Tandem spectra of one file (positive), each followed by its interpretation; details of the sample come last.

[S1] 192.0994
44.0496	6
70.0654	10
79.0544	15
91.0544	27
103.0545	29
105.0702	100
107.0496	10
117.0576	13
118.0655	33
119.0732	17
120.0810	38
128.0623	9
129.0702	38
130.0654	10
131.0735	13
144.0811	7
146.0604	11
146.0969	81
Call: Ion formula C11H14NO2+; adduct and structure open. (p = 0.92). Collision energy 60.

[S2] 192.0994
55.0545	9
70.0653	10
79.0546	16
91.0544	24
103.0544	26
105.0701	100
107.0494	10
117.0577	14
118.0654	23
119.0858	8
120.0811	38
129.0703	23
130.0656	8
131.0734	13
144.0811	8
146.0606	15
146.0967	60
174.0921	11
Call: Peaks explained: 146.0967 C10H12N+, 120.0811 C8H10N+, 105.0701 C8H9+. Ion formula C11H14NO2+; adduct and structure open. (p = 0.92). Collision energy 60.

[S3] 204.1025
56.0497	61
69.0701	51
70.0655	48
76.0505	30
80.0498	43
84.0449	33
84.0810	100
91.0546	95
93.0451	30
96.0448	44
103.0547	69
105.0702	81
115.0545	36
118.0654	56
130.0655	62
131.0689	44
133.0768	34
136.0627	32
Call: Ion formula C12H14NO2+; adduct and structure open. (p = 0.90). Collision energy 80.

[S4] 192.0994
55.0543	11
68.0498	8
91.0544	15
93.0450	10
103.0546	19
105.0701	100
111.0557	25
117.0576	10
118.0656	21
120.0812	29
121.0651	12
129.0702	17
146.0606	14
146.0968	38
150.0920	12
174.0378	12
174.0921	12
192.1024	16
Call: Ion formula C11H14NO2+; adduct and structure open. (p = 0.92). Collision energy 60.

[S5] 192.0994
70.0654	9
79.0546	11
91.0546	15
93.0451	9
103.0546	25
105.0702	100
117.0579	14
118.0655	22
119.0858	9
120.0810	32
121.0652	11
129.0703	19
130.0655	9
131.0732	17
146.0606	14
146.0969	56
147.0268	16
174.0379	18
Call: Ion formula C11H14NO2+; adduct and structure open. (p = 0.92). Collision energy 60.

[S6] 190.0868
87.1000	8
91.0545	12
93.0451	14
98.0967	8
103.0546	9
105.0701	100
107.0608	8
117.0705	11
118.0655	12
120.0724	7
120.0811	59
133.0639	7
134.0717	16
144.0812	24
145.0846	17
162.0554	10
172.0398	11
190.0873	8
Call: Main product ions: 144.0812 C10H10N+, 120.0811 C8H10N+, 118.0655 C8H8N+, 117.0705 C9H9+, 105.0701 C8H9+, 91.0545 C7H7+. Ion formula C11H12NO2+; adduct and structure open. (p = 0.92). Collision energy 60.

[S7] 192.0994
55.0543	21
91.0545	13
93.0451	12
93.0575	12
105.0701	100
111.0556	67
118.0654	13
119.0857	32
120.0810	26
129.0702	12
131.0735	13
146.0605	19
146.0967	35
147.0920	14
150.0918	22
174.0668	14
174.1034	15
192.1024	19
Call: Ion formula C11H14NO2+; adduct and structure open. (p = 0.92). Collision energy 60.

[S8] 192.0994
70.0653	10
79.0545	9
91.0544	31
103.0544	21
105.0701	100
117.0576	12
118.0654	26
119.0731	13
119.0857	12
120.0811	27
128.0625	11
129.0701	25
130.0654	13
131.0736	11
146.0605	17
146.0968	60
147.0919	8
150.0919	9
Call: Ion formula C11H14NO2+; adduct and structure open. (p = 0.92). Collision energy 60.

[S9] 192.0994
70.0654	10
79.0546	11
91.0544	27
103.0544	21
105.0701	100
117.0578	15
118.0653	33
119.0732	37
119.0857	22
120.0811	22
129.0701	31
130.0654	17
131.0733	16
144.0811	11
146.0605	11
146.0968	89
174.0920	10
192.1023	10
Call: Ion formula C11H14NO2+; adduct and structure open. (p = 0.92). Collision energy 60.

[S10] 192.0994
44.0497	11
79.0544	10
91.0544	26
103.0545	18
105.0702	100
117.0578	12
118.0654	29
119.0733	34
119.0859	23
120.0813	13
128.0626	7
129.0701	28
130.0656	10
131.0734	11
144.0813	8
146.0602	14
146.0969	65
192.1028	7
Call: Ion formula C11H14NO2+; adduct and structure open. (p = 0.92). Collision energy 60.

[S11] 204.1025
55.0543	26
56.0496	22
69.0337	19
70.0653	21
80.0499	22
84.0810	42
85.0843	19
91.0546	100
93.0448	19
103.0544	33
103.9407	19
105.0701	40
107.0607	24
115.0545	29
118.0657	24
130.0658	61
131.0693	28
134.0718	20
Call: Ion formula C12H14NO2+; adduct and structure open. (p = 0.90). Collision energy 80.

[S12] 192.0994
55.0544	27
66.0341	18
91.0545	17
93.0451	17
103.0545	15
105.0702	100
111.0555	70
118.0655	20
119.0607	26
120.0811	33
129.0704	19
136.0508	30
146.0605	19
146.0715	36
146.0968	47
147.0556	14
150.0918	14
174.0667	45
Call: Ion formula C11H14NO2+; adduct and structure open. (p = 0.92). Collision energy 60.

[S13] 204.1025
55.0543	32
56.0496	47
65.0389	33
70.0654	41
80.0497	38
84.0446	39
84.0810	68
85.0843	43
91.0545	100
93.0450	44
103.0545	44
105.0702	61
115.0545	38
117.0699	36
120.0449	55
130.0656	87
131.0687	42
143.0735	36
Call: Ion formula C12H14NO2+; adduct and structure open. (p = 0.90). Collision energy 80.

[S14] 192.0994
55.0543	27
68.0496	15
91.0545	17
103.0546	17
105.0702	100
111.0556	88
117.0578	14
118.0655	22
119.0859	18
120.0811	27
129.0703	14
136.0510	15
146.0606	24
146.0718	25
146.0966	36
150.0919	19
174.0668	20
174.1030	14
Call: Fragment formulas: 146.0966 C10H12N+, 105.0702 C8H9+. Ion formula C11H14NO2+; adduct and structure open. (p = 0.92). Collision energy 60.

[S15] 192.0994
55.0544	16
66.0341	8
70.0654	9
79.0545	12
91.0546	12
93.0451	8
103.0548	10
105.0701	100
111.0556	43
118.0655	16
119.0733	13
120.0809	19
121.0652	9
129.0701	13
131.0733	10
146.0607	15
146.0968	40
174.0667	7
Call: Ion formula C11H14NO2+; adduct and structure open. (p = 0.92). Collision energy 60.

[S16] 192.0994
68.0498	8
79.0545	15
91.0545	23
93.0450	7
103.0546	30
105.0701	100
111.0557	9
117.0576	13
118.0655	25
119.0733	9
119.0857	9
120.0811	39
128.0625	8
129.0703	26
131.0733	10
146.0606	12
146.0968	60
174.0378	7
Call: Main product ions: 146.0968 C10H12N+, 120.0811 C8H10N+, 105.0701 C8H9+, 103.0546 C8H7+. Ion formula C11H14NO2+; adduct and structure open. (p = 0.92). Collision energy 60.

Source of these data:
Organism or sample type: Bacteroides uniformis
MS platform: Thermo Orbitrap Exploris 480
Preparation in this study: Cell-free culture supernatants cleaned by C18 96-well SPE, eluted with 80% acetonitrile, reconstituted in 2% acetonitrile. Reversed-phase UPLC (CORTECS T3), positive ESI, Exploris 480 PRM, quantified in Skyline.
Sample metadata: material: culture supernatant; strain: strain A4; medium: tryptic soy broth; sample source: Human gut bacteria; condition: MECFS
Title: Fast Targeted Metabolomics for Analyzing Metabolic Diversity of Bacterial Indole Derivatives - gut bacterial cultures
